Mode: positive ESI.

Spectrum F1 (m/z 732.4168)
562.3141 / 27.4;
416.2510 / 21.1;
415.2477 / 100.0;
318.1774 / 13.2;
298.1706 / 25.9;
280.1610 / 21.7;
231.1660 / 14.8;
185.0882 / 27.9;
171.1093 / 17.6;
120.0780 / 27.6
Ion C36H58N7O9+, likely [M+H]+ of C36H57N7O9; structure open. (p = 0.92). Observed at 4.6 min.

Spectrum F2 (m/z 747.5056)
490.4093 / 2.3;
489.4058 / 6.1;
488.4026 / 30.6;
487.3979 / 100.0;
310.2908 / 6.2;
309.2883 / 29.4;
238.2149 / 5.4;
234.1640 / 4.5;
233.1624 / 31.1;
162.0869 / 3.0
No annotation. Observed at 5.2 min.

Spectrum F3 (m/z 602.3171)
602.3168 / 26.9 C30H44N5O8+ (precursor);
489.2336 / 12.3;
340.1855 / 14.4;
264.1410 / 15.6;
263.1379 / 100.0 C14H19N2O3+;
227.1015 / 17.7 C10H15N2O4+;
211.1427 / 13.9 C11H19N2O2+;
199.1065 / 7.9 C9H15N2O3+;
183.1480 / 8.6 C10H19N2O+;
166.0854 / 7.0 C9H12NO2+
Ion C30H44N5O8+, likely [M+H]+ of C30H43N5O8; structure open. Likely class: Carboxylic acids and derivatives. (p = 0.97). Observed at 4.1 min.
Candidates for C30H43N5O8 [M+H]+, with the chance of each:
- CCC(C)C(N)C(=O)N1CCCC1C(=O)NC(CCC(=O)O)C(=O)N1CCCC1C(=O)NC(Cc1ccccc1)C(=O)O (in silico): 12%
- CC(C)CC(N)C(=O)N1CCCC1C(=O)NC(CCC(=O)O)C(=O)N1CCCC1C(=O)NC(Cc1ccccc1)C(=O)O (in silico): 6%
- something else: 82%

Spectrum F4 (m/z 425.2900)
425.2901 / 12.9 C25H37N4O2+ (precursor);
248.1828 / 9.6;
247.1793 / 57.1 C15H23N2O+;
234.1665 / 8.7;
233.1635 / 53.9 C14H21N2O+;
177.1088 / 12.4;
176.1060 / 100.0 C11H14NO+;
163.0930 / 10.1;
162.0904 / 98.2 C10H12NO+;
105.0330 / 11.1 C7H5O+
Ion C25H37N4O2+, likely [M+H]+ of C25H36N4O2; structure open. Likely class: Benzene and substituted derivatives. (p = 0.99). Observed at 4.1 min.
Candidates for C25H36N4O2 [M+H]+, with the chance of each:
- O=C(Cc1ccccc1)NCCCNCCCCNCCCNC(=O)c1ccccc1 (in silico): 13%
- something else: 87%

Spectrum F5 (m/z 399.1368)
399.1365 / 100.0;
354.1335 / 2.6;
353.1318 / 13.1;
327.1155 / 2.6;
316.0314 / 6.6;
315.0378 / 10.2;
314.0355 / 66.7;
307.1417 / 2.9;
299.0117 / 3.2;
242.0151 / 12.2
Not annotated. Observed at 4.8 min.

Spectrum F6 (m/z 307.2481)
234.1664 / 3.0;
233.1633 / 20.7 C14H21N2O+ loss of C3H10N2;
163.0935 / 10.4;
162.0901 / 100.0 C10H12NO+;
134.0588 / 3.8 C8H8NO+;
129.1378 / 21.5 C7H17N2+;
113.1150 / 2.6;
112.1115 / 42.3 C7H14N+;
105.0332 / 28.5 C7H5O+;
84.0811 / 6.8
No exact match. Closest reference: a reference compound, Cc1ccc(C(=O)NCCCNCCCCNCCCN)cc1 ([M+H]+ 321.2649), shifted by -14.0157 (-CH2). Ion C17H31N4O+, neutral C17H30N4O. Reads as one CH2 fewer (demethylated form or lower homolog). The scaffold is a hypothesis. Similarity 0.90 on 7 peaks. Observed at 4.0 min.

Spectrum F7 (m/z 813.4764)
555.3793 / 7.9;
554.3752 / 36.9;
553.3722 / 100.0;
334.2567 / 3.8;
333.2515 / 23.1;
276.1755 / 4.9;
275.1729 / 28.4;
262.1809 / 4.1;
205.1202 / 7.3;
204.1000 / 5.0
No confident match or formula. Observed at 5.1 min.

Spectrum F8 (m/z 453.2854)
453.2847 / 14.4 C26H37N4O3+ (precursor);
275.1747 / 47.9;
234.1667 / 9.7;
233.1641 / 58.8 C14H21N2O+;
205.1043 / 13.3;
204.1012 / 92.1 C12H14NO2+;
163.0940 / 10.9;
162.0905 / 100.0 C10H12NO+;
147.0431 / 47.8 C9H7O2+;
105.0331 / 11.6 C7H5O+
Ion C26H37N4O3+, likely [M+H]+ of C26H36N4O3; structure open. (p = 0.95). Observed at 3.9 min.
Candidates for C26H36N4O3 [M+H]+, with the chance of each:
- O=C(C=Cc1ccc(O)cc1)NCCCNCCCCNCCCNC(=O)c1ccccc1 (in silico): 16%
- something else: 84%

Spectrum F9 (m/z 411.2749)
411.2752 / 4.2 C24H35N4O2+ (precursor);
234.1669 / 7.3;
233.1636 / 44.9 C14H21N2O+;
163.0934 / 10.9;
162.0904 / 100.0 C10H12NO+;
134.0591 / 2.8;
105.0331 / 13.8 C7H5O+
Ion C24H35N4O2+, likely [M+H]+ of C24H34N4O2; structure open. Likely class: Benzene and substituted derivatives. (p = 0.98). Observed at 4.0 min.

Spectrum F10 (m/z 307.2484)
234.1668 / 2.6;
233.1631 / 19.4 C14H21N2O+ loss of C3H10N2;
163.0937 / 9.9;
162.0902 / 100.0 C10H12NO+;
134.0591 / 4.1 C8H8NO+;
129.1377 / 17.1 C7H17N2+;
113.1151 / 3.2;
112.1115 / 40.8 C7H14N+;
105.0329 / 26.0 C7H5O+;
84.0812 / 7.2
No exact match. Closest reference: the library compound, Cc1ccc(C(=O)NCCCNCCCCNCCCN)cc1 ([M+H]+ 321.2649), shifted by -14.0157 (-CH2). So [M+H]+ of C17H30N4O. Most simply one CH2 fewer (demethylated form or lower homolog), position undetermined. The scaffold is a hypothesis. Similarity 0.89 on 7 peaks. Observed at 4.0 min.

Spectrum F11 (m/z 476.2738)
336.2587 / 25.5;
335.2549 / 95.5 C21H35O3+;
304.2599 / 5.0 C20H34NO+;
184.0712 / 100.0 C5H15NO4P+;
135.1167 / 3.3;
124.9984 / 5.2 C2H6O4P+;
121.0988 / 4.9 C9H13+;
109.0997 / 3.8;
95.0855 / 6.7 C7H11+;
81.0703 / 3.6
The ion is C23H43NO7P+. Likely class: Glycerophospholipids. (p = 0.93). Observed at 6.4 min.

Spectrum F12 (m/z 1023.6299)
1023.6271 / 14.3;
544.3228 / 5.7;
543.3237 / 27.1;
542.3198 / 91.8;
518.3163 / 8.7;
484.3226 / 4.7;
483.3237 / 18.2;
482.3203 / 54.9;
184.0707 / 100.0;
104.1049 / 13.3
Unknown. Observed at 6.6 min.

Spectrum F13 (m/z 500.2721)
360.2573 / 26.5;
359.2541 / 100.0 C23H35O3+;
328.2599 / 35.2 C22H34NO+;
159.1151 / 11.9 C12H15+;
145.0984 / 13.0 C11H13+;
133.0986 / 12.0 C10H13+;
131.0834 / 19.9 C10H11+;
129.0539 / 12.4 C6H9O3+;
119.0834 / 16.7 C9H11+;
93.0691 / 11.0 C7H9+
Fragments are those of a lysophosphatidylethanolamine. Mass fits LPE 20:5, C25H42NO7P, as [M+H]+. Observed at 6.5 min.

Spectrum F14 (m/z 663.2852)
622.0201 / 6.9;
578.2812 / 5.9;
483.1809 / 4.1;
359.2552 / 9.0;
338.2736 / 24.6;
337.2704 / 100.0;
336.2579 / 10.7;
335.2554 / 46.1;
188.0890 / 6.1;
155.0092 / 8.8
Unknown. Observed at 6.3 min.

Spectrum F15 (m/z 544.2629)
360.2577 / 27.6;
359.2550 / 100.0 C23H35O3+;
147.1148 / 9.9 C11H15+;
145.0997 / 13.4 C11H13+;
133.0995 / 10.4 C10H13+;
131.0833 / 15.6 C10H11+;
129.0535 / 12.6 C6H9O3+;
119.0839 / 15.3 C9H11+;
95.0845 / 12.1 C7H11+;
91.0533 / 9.7 C7H7+
The ion is C26H43NO9P+. Likely class: Glycerophospholipids. (p = 1.00). Observed at 6.3 min.

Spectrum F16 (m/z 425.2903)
425.2908 / 13.4 C25H37N4O2+ (precursor);
248.1823 / 9.4;
247.1793 / 55.6 C15H23N2O+;
234.1672 / 7.5;
233.1638 / 52.7 C14H21N2O+;
177.1093 / 12.5;
176.1061 / 100.0 C11H14NO+;
163.0936 / 10.3;
162.0904 / 97.1 C10H12NO+;
105.0332 / 11.9 C7H5O+
Ion C25H37N4O2+, likely [M+H]+ of C25H36N4O2; structure open. Likely class: Benzene and substituted derivatives. (p = 0.99). Observed at 4.1 min.
Candidates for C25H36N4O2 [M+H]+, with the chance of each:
- O=C(Cc1ccccc1)NCCCNCCCCNCCCNC(=O)c1ccccc1 (in silico): 13%
- something else: 87%

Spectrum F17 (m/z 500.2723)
360.2574 / 27.2;
359.2544 / 100.0 C23H35O3+;
159.1140 / 11.5 C12H15+;
145.0996 / 14.4 C11H13+;
133.0999 / 15.6 C10H13+;
131.0840 / 17.8 C10H11+;
129.0528 / 14.3 C6H9O3+;
119.0835 / 12.0 C9H11+;
105.0685 / 11.9 C8H9+;
93.0683 / 12.9 C7H9+
[M+H]+ of LPE 20:5, C25H42NO7P (rule-based lipid annotation). Observed at 6.4 min.

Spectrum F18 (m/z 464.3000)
464.2995 / 17.0 C27H38N5O2+ (precursor);
287.1925 / 11.8;
286.1898 / 61.8 C17H24N3O+;
234.1660 / 11.3;
233.1632 / 66.0 C14H21N2O+;
216.1201 / 15.4;
215.1164 / 100.0 C13H15N2O+;
163.0930 / 10.4;
162.0898 / 93.2 C10H12NO+;
130.0640 / 16.1 C9H8N+
Ion C27H38N5O2+, likely [M+H]+ of C27H37N5O2; structure open. (p = 0.98). Observed at 4.3 min.

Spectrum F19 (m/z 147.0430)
147.0445 / 8.9;
129.0443 / 11.7;
121.0388 / 4.2;
120.0510 / 6.2;
119.0486 / 41.7 C8H7O+ loss of CO;
118.0427 / 3.5;
101.0370 / 3.5;
92.0570 / 7.3;
91.0541 / 100.0 C7H7+ loss of C2O2;
65.0401 / 11.8
The ion is C9H7O2+. (p = 1.00). Observed at 3.9 min.

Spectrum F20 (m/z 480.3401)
480.3399 / 71.4 C24H51NO6P+ (precursor);
185.0737 / 6.2;
184.0708 / 100.0 C5H15NO4P+;
166.0607 / 2.6;
124.9980 / 28.4 C2H6O4P+;
105.1089 / 6.2;
104.1056 / 87.6 C5H14NO+;
86.0958 / 10.0 C5H12N+
The ion is C24H51NO6P+. Likely class: Glycerophospholipids. (p = 1.00). Observed at 6.7 min.

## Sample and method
Source given for the study: food metagenome
Acquired on: maXis
Method: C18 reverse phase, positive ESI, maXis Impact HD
Extract: ethanol-water
Material: food
Title: GFOP - Food - Plate1-26;28
Accession: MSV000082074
